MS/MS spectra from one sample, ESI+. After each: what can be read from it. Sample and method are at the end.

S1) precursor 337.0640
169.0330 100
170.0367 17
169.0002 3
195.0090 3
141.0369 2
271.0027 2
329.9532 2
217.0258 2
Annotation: Ion formula C10H9N8O6+; adduct and structure open. (p = 0.96). Eluted at 19 s.

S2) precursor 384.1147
252.0723 100 C9H10N5O4+ (*n1cnc2c(NC(CC(=O)O)C(=O)O)ncnc21)
253.0733 22
384.1133 19 precursor
162.0745 15 C6H12NO4+
207.0775 10
232.0970 7
286.8684 6
355.3631 5
164.9216 5
Annotation: S-N6-succinyladenosine, O=C(O)CC(Nc1ncnc2c1ncn2C1OC(CO)C(O)C1O)C(=O)O; C14H17N5O8, [M+H]+. No standard was run. (p = 0.90). Eluted at 72 s.
Structure candidates for C14H17N5O8 [M+H]+, most likely first: S-N6-succinyladenosine, O=C(O)CC(Nc1ncnc2c1ncn2C1OC(CO)C(O)C1O)C(=O)O (0.90); not listed (0.10)

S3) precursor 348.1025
214.0529 100 C9H12NO3S+
167.0940 44
152.0689 33 C8H10NO2+
135.0521 17
184.0989 15
215.0524 10 C13H11OS+
136.0746 9 C8H10NO+
216.0462 8 C12H10NOS+
346.0875 8
196.0416 8 C9H10NO2S+
Annotation: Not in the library, but it fragments like 5-hydroxyomeprazole (COc1ccc2[nH]c(S(=O)Cc3ncc(CO)c(OC)c3C)nc2c1) offset by -14.0157 = -CH2. Ion C16H18N3O4S+, neutral C16H17N3O4S. Reads as one CH2 fewer (demethylated form or lower homolog). The link is tentative. Eluted at 133 s.

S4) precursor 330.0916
330.0900 100 precursor
149.0570 41
270.1276 9
282.1001 7
194.0798 5 C10H12NO3+
85.0240 4
181.0182 4
230.1595 4
254.1160 4 C16H16NO2+
254.9055 4
Annotation: Ion formula C16H16N3O3S+; adduct and structure open. Another ion of the same compound would help confirm this. (p = 0.92). Eluted at 134 s.

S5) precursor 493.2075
281.1542 100 C19H21O2+
133.0607 70
147.0783 44 C10H11O+
299.1597 28 C19H23O3+
187.1104 22 C13H15O+
282.1539 22
141.0148 20
173.0941 19 C12H13O+
107.0433 18
149.0559 18
Annotation: Ion C25H33O10+, likely [M+H]+ of C25H32O10; structure open. (p = 0.94). Eluted at 170 s.

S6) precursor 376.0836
296.1250 100 C16H19NNaO3+
149.0571 18 C7H10NaO2+
297.1352 12
335.0791 10
196.0803 10 C6H14NO6+
164.9199 9
276.9514 9
280.0198 9
316.9135 8
105.0259 8
Annotation: Ion C16H19NNaO6S+, likely [M+Na]+ of C16H19NO6S; structure open. Another ion of the same compound would help confirm this. (p = 0.91). Eluted at 184 s.

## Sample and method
Source: Homo sapiens
Mass spectrometer: maXis
Study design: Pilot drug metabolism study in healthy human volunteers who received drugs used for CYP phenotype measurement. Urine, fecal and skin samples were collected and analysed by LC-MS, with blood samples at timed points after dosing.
Material: urine
Clinical group: healthy
Study: DrugMetabolism
Repository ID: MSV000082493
